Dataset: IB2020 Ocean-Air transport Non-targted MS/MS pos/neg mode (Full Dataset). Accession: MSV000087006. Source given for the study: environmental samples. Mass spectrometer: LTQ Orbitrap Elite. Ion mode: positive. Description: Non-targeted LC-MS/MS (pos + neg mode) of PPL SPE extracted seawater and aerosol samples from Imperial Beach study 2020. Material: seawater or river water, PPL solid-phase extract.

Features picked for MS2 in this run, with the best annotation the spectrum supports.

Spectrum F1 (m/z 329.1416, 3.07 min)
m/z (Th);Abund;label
133.101;68;C10H13+
161.096;60;C11H13O+
179.106;94;C11H15O2+
209.099;70;C12H17OS+
221.117;79;C13H17O3+
227.109;67;C12H19O2S+
269.120;348;C14H21O3S+ (loss of C2H4O2)
270.123;34;
285.151;76;C15H25O3S+ (loss of CO2)
329.141;999;C16H25O5S+ precursor
ID: Best formula C16H24O5S as [M+H]+; not identified further.

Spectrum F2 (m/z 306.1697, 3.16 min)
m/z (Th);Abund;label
96.080;21;C6H10N+
228.138;13;C15H18NO+ (loss of C2H6O3)
256.132;31;C16H18NO2+ (loss of CH6O2)
260.164;18;C16H22NO2+ (loss of CH2O2)
262.215;13;
274.106;19;
274.143;101;C16H20NO3+ (loss of CH4O)
288.159;109;C17H22NO3+ (loss of H2O)
289.154;13;
306.170;999;C17H24NO4+ precursor
ID: Ion C17H24NO4+, likely [M+H]+ of C17H23NO4; structure open.
Candidates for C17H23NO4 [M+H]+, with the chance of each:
- COC1CC=C2CCN3CCCC4(O)COC(=O)C=C4C23C1 21%
- COC1CC=C2CCN3CCCC4(CO)OC(=O)C=C4C23C1 6%
- CCC1=CC2CC3(OC(=O)C=C13)C1CCC(C(OC)OC)N21 4%
- COC(=O)CCC1CC2=CC(=O)OC23CC1N1CCCCC13 (in silico) 3%
- none of these 66%

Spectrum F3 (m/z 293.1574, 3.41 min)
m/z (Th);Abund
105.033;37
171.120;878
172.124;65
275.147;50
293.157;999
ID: Unassigned.

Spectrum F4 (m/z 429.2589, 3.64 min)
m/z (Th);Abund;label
124.075;64;C7H10NO+
166.085;145;C9H12NO2+
184.097;74;C9H14NO3+
202.106;96;C9H16NO4+
375.227;235;C21H31N2O4+ (loss of 3 H2O)
382.222;71;C20H32NO6+ (loss of CH5NO)
393.237;753;C21H33N2O5+ (loss of 2 H2O)
394.242;150;
411.248;999;C21H35N2O6+ (loss of H2O)
412.247;214;
ID: Ion C21H37N2O7+, likely [M+H]+ of C21H36N2O7; structure open.

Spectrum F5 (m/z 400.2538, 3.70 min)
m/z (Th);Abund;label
89.059;297;C4H9O2+
117.054;999;C5H9O3+
133.085;390;C6H13O3+
161.080;180;C7H13O4+
336.137;112;
337.126;116;
364.134;123;
368.130;163;
382.140;186;
382.188;150;
ID: Ion C17H38NO9+, likely [M+NH4]+ of C17H34O9; structure open.
Candidates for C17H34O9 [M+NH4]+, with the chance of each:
- CCOCCOCCOCCOCCOCCOCCOCC(=O)OC 23%
- CCOC(=O)CCOCCOCCOCCOCCOCCOCCO 17%
- none of these 60%

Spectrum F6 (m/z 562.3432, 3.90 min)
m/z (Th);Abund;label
87.043;202;C4H7O2+
89.059;603;C4H9O2+
103.038;999;C4H7O3+
107.069;60;C4H11O3+
131.070;140;C6H11O3+
133.085;697;C6H13O3+
147.065;171;C6H11O4+
163.095;83;C7H15O4+
175.096;83;C8H15O4+
177.111;197;C8H17O4+
ID: Ion C24H52NO13+, likely [M+NH4]+ of C24H48O13; structure open. Likely class: Carboxylic acids and derivatives.
Candidates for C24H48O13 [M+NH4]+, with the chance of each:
- CCOC(=O)COCCOCCOCCOCCOCCOCCOCCOCCOCCOCCO (in silico) 19%
- COC(=O)CCOCCOCCOCCOCCOCCOCCOCCOCCOCCOCCO 3%
- none of these 78%

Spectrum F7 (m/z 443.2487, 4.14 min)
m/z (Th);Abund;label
59.049;48;C3H7O+
89.059;251;C4H9O2+
117.054;999;C5H9O3+
133.085;184;C6H13O3+
161.080;59;C7H13O4+
425.162;49;
ID: Ion C19H39O11+, likely [M+H]+ of C19H38O11; structure open. Likely class: Carboxylic acids and derivatives.
Candidates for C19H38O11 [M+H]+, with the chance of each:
- COC(=O)COCCOCCOCCOCCOCCOCCOCCOCCO 43%
- O=C(O)CCOCCOCCOCCOCCOCCOCCOCCOCCO 10%
- none of these 47%

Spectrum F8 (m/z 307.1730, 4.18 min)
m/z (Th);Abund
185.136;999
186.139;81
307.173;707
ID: Not annotated.

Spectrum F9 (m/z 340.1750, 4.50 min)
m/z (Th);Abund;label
95.085;151;C7H11+
175.111;243;C12H15O+
203.106;349;C13H15O2+
207.137;217;C13H19O2+
234.148;153;C14H20NO2+
262.143;245;C15H20NO3+ (loss of C2H6O3)
280.154;161;C15H22NO4+ (loss of C2H4O2)
294.169;999;C16H24NO4+ (loss of CH2O2)
308.148;194;C16H22NO5+ (loss of CH4O)
340.173;849;C17H26NO6+ precursor
ID: Ion C17H26NO6+, likely [M+H]+ of C17H25NO6; structure open. Likely class: Carboxylic acids and derivatives.

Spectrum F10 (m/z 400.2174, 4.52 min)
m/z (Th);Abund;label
117.054;999;C5H9O3+
161.080;132;C7H13O4+
ID: Ion C16H34NO10+, likely [M+NH4]+ of C16H30O10; structure open. Likely class: Carboxylic acids and derivatives.
Candidates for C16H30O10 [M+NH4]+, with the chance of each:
- COC(=O)COCCOCCOCCOCCOCCOCC(=O)OC 47%
- O=C(O)CCOCCOCCOCCOCCOCCOCCC(=O)O 4%
- none of these 49%

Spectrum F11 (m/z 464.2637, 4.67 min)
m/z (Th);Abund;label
100.075;26;C5H10NO+
234.148;525;C14H20NO2+
262.216;44;C17H28NO+
358.185;360;C17H28NO7+
446.251;27;C25H36NO6+ (loss of H2O)
464.263;999;C25H38NO7+ precursor
ID: Best ion formula, uncertain: C25H38NO7+.

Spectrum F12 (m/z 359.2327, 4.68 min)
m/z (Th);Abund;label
133.101;132;C10H13+
135.080;168;C9H11O+
149.096;202;C10H13O+
161.096;180;C11H13O+
164.106;160;C10H14NO+
176.106;105;C11H14NO+
178.122;100;C11H16NO+
196.133;162;C11H18NO2+
205.133;991;C12H17N2O+
359.232;999;C21H31N2O3+ precursor
ID: Composition C21H31N2O3+; not identified further.

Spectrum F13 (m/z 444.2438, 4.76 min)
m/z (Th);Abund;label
117.054;999;C5H9O3+
161.080;111;C7H13O4+
426.153;40;
444.237;87;C18H38NO11+ precursor
ID: Ion C18H38NO11+, likely [M+NH4]+ of C18H34O11; structure open. Likely class: Carboxylic acids and derivatives.
Candidates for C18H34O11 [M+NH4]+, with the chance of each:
- COC(=O)COCCOCCOCCOCCOCCOCCOCC(=O)OC 46%
- O=C(O)CCOCCOCCOCCOCCOCCOCCOCCC(=O)O 5%
- none of these 49%

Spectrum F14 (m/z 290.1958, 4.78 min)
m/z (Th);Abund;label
88.075;943;C4H10NO+
106.086;999;C4H12NO2+
229.142;669;C12H21O4+ (loss of C2H7NO)
230.079;211;
258.074;183;
258.109;150;
258.168;156;C13H24NO4+ (loss of CH4O)
272.089;220;
272.129;199;
272.184;275;C14H26NO4+ (loss of H2O)
ID: Ion C14H28NO5+, likely [M+H]+ of C14H27NO5; structure open.
Candidates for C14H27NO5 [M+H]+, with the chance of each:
- O=C(O)CCCCCCCCC(=O)OCCNCCO (in silico) 11%
- 10-[bis(2-hydroxyethyl)amino]-10-oxodecanoic acid, O=C(O)CCCCCCCCC(=O)N(CCO)CCO (in silico) 4%
- none of these 85%

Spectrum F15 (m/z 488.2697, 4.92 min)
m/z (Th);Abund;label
117.054;999;C5H9O3+
161.080;102;C7H13O4+
ID: Ion C20H42NO12+, likely [M+NH4]+ of C20H38O12; structure open. Likely class: Carboxylic acids and derivatives.
Candidates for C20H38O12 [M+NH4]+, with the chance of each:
- COC(=O)COCCOCCOCCOCCOCCOCCOCCOCC(=O)OC 46%
- O=C(O)CCOCCOCCOCCOCCOCCOCCOCCOCCC(=O)O 8%
- none of these 46%

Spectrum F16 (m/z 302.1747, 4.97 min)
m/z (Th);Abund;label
74.060;98;C3H8NO+
135.080;999;C9H11O+
136.083;69;
168.101;41;C9H14NO2+
267.137;210;C18H19O2+ (loss of H2O + NH3)
302.174;885;C18H24NO3+ precursor
ID: Composition C18H24NO3+; not identified further. Likely class: Benzene and substituted derivatives.

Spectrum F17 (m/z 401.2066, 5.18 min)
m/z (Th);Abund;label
74.060;40;C3H8NO+
135.080;69;C9H11O+
161.095;52;C11H13O+
173.095;125;C12H13O+
234.112;780;C13H16NO3+
235.115;116;
401.205;999;C22H29N2O5+ precursor
ID: Ion C22H29N2O5+, likely [M+H]+ of C22H28N2O5; structure open.
Candidates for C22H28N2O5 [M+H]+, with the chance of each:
- CC(Cc1ccc(OCC2CNC(=O)O2)cc1)NCC(O)COc1ccccc1 (in silico) 20%
- none of these 80%

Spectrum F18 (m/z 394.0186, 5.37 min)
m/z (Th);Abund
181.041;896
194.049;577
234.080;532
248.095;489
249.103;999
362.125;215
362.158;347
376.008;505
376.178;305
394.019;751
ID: Unknown.

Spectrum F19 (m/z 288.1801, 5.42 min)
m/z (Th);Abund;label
96.080;237;C6H10N+
114.091;999;C6H12NO+
129.054;92;C6H9O3+
129.090;263;C7H13O2+
146.117;206;C7H16NO2+
161.080;70;C7H13O4+
206.117;303;C12H16NO2+ (loss of C2H10O3)
224.127;858;C12H18NO3+ (loss of C2H8O2)
228.159;164;C12H22NO3+ (loss of C2H4O2)
256.153;635;C13H22NO4+ (loss of CH4O)
ID: Ion C14H26NO5+, likely [M+H]+ of C14H25NO5; structure open. Likely class: Fatty Acyls.
Candidates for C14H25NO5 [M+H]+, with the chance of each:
- COC(=O)CCCCCNC(=O)CCCCCC(=O)O (in silico) 10%
- COC(=O)CCCCCNC(=O)CCCCC(=O)OC (in silico) 5%
- none of these 85%

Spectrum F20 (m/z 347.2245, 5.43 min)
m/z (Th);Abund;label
95.085;30;C7H11+
97.101;35;C7H13+
119.085;35;C9H11+
145.104;57;C8H17S+
179.106;35;C11H15O2+
189.163;71;C14H21+
215.127;41;C11H19O4+
301.145;30;
329.175;33;
347.224;999;C18H35O4S+ precursor
ID: Ion C18H35O4S+; neutral C18H34O4S, RDBE 2; structure open.

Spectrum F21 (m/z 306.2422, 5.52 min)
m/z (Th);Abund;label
95.085;56;C7H11+
102.054;48;C4H8NO2+
109.101;75;C8H13+
123.116;47;C9H15+
135.116;31;C10H15+
163.148;110;C12H19+
170.117;56;C9H16NO2+
246.221;43;C17H28N+ (loss of C2H4O2)
264.231;37;C17H30NO+ (loss of C2H2O)
306.242;999;C19H32NO2+ precursor
ID: Composition C19H32NO2+; not identified further.

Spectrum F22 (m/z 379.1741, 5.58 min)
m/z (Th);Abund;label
287.127;44;C17H19O4+ (loss of C3H8O3)
301.143;69;C18H21O4+ (loss of C2H6O3)
315.158;80;C19H23O4+ (loss of CH2O2 + H2O)
319.156;51;
333.169;82;C19H25O5+ (loss of CH2O2)
343.153;53;C20H23O5+ (loss of 2 H2O)
347.112;58;
347.151;53;
361.164;109;C20H25O6+ (loss of H2O)
379.172;999;C20H27O7+ precursor
ID: Ion C20H27O7+, likely [M+H]+ of C20H26O7; structure open.

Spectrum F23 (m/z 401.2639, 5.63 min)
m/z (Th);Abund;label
114.091;325;C6H12NO+
146.117;64;C7H16NO2+
241.190;45;C13H25N2O2+
242.174;999;C13H24NO3+
243.177;52;
259.200;113;C13H27N2O3+
369.237;72;C19H33N2O5+ (loss of CH4O)
ID: Ion C20H37N2O6+, likely [M+H]+ of C20H36N2O6; structure open. Likely class: Fatty Acyls.
Candidates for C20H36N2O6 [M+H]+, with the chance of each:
- COC(=O)CCCCCNC(=O)CCCCCNC(=O)CCCCC(=O)OC (in silico) 14%
- none of these 86%

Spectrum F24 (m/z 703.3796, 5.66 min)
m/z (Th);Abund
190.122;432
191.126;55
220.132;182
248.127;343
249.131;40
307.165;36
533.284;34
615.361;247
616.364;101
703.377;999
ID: No confident match or formula.

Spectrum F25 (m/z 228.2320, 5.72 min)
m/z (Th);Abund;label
85.101;6;C6H13+
113.095;12;C7H13O+
183.173;27;C12H23O+ (loss of C2H7N)
228.231;999;C14H30NO+ precursor
ID: Composition C14H30NO+; not identified further.

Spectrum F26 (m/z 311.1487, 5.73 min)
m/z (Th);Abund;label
187.111;56;C13H15O+
191.106;81;C12H15O2+
205.122;200;C13H17O2+
215.106;90;C14H15O2+ (loss of C2H8O4)
233.116;720;C14H17O3+ (loss of C2H6O3)
247.130;53;
251.124;151;
261.110;139;C15H17O4+ (loss of CH6O2)
265.142;999;C15H21O4+ (loss of CH2O2)
279.119;62;
ID: Ion C16H23O6+, likely [M+H]+ of C16H22O6; structure open.

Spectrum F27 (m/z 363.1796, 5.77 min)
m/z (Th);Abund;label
285.147;95;C18H21O3+ (loss of C2H6O3)
289.033;105;
299.163;130;C19H23O3+ (loss of CH2O2 + H2O)
303.123;105;
303.155;104;
317.138;115;C18H21O5+ (loss of C2H6O)
317.173;157;C19H25O4+ (loss of CH2O2)
345.131;131;
345.168;216;C20H25O5+ (loss of H2O)
363.178;999;C20H27O6+ precursor
ID: Ion C20H27O6+, likely [M+H]+ of C20H26O6; structure open.

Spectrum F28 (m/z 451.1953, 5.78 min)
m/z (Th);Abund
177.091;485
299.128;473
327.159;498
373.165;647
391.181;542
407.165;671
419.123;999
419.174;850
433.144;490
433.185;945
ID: No confident match or formula.

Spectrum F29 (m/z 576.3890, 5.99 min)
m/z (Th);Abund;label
114.054;66;C5H8NO2+
132.065;52;C5H10NO3+
166.122;45;C10H16NO+
490.313;84;C28H44NO6+ (loss of C5H10O)
540.366;116;C33H50NO5+ (loss of 2 H2O)
558.377;999;C33H52NO6+ (loss of H2O)
576.392;153;C33H54NO7+ precursor
ID: Best ion formula, uncertain: C33H54NO7+.

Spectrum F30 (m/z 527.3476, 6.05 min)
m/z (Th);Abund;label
178.122;32;C11H16NO+
196.133;22;C11H18NO2+
201.147;34;C11H21O3+
250.179;26;C15H24NO2+
300.231;23;C20H30NO+
318.242;64;C20H32NO2+
450.299;53;C29H40NO3+ (loss of C2H7NO2)
468.309;53;C29H42NO4+ (loss of C2H5NO)
509.336;130;C31H45N2O4+ (loss of H2O)
527.348;999;C31H47N2O5+ precursor
ID: Composition C31H47N2O5+; not identified further.

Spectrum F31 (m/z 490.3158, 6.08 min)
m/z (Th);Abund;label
110.096;402;C7H12N+
124.075;21;C7H10NO+
215.128;22;C11H19O4+
229.142;26;C12H21O4+
416.313;95;C26H42NO3+ (loss of C2H2O3)
454.293;20;C28H40NO4+ (loss of 2 H2O)
462.321;47;
472.195;29;
472.304;472;C28H42NO5+ (loss of H2O)
490.316;999;C28H44NO6+ precursor
ID: Composition C28H44NO6+; not identified further.

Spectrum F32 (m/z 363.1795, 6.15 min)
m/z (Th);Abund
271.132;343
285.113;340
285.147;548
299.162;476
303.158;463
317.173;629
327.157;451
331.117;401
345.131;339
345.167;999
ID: Unknown.

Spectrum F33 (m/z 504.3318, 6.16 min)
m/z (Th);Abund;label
110.096;536;C7H12N+
430.330;153;C27H44NO3+ (loss of C2H2O3)
486.320;585;C29H44NO5+ (loss of H2O)
504.331;999;C29H46NO6+ precursor
ID: Ion C29H46NO6+, likely [M+H]+ of C29H45NO6; structure open.

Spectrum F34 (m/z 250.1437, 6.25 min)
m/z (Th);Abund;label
97.064;37;C6H9O+
134.096;12;C9H12N+
162.091;27;C10H12NO+ (loss of C4H8O2)
162.127;16;C11H16N+ (loss of C3H4O3)
182.049;96;
190.122;156;C12H16NO+ (loss of C2H4O2)
191.130;11;
194.049;15;
232.132;12;C14H18NO2+ (loss of H2O)
250.143;999;C14H20NO3+ precursor
ID: Composition C14H20NO3+; not identified further.

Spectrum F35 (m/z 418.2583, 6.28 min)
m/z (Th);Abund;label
74.060;133;C3H8NO+
135.080;574;C9H11O+
161.096;86;C11H13O+
173.095;137;C12H13O+
208.132;168;C12H18NO2+
209.117;472;C12H17O3+
251.163;322;C15H23O3+
376.210;999;C21H30NO5+ (loss of C3H6)
400.173;72;
418.257;673;C24H36NO5+ precursor
ID: Ion C24H36NO5+, likely [M+H]+ of C24H35NO5; structure open. Likely class: Benzene and substituted derivatives.
Candidates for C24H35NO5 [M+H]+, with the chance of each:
- CC(C)OCC(O)COc1ccc(C(C)(C)c2ccc(OCC(O)CN)cc2)cc1 (in silico) 14%
- none of these 86%

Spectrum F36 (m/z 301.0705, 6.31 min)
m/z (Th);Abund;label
213.126;19;
241.085;27;
241.121;33;
241.157;19;
255.137;32;
255.174;19;
283.131;28;
283.168;33;
286.046;173;C15H10O6+•
301.070;999;C16H13O6+ precursor
ID: Composition C16H13O6+; not identified further. Likely class: Flavonoids.

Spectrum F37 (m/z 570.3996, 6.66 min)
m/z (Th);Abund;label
156.101;117;C8H14NO2+
310.201;102;C17H28NO4+
328.210;75;C17H30NO5+
460.339;39;C28H46NO4+
478.350;84;C28H48NO5+ (loss of C3H8O3)
496.362;150;C28H50NO6+ (loss of C3H6O2)
516.365;58;C31H50NO5+ (loss of 3 H2O)
534.376;246;C31H52NO6+ (loss of 2 H2O)
552.387;514;C31H54NO7+ (loss of H2O)
570.398;999;C31H56NO8+ precursor
ID: Ion C31H56NO8+, likely [M+H]+ of C31H55NO8; structure open.

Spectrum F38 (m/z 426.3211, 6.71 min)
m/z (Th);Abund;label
137.096;123;C9H13O+
170.117;58;C9H16NO2+
254.211;60;C15H28NO2+
330.278;46;C22H36NO+ (loss of C2H8O4)
348.288;114;C22H38NO2+ (loss of C2H6O3)
366.299;154;C22H40NO3+ (loss of C2H4O2)
372.288;49;C24H38NO2+ (loss of 3 H2O)
390.299;51;C24H40NO3+ (loss of 2 H2O)
408.309;191;C24H42NO4+ (loss of H2O)
426.320;999;C24H44NO5+ precursor
ID: Ion C24H44NO5+, likely [M+H]+ of C24H43NO5; structure open.
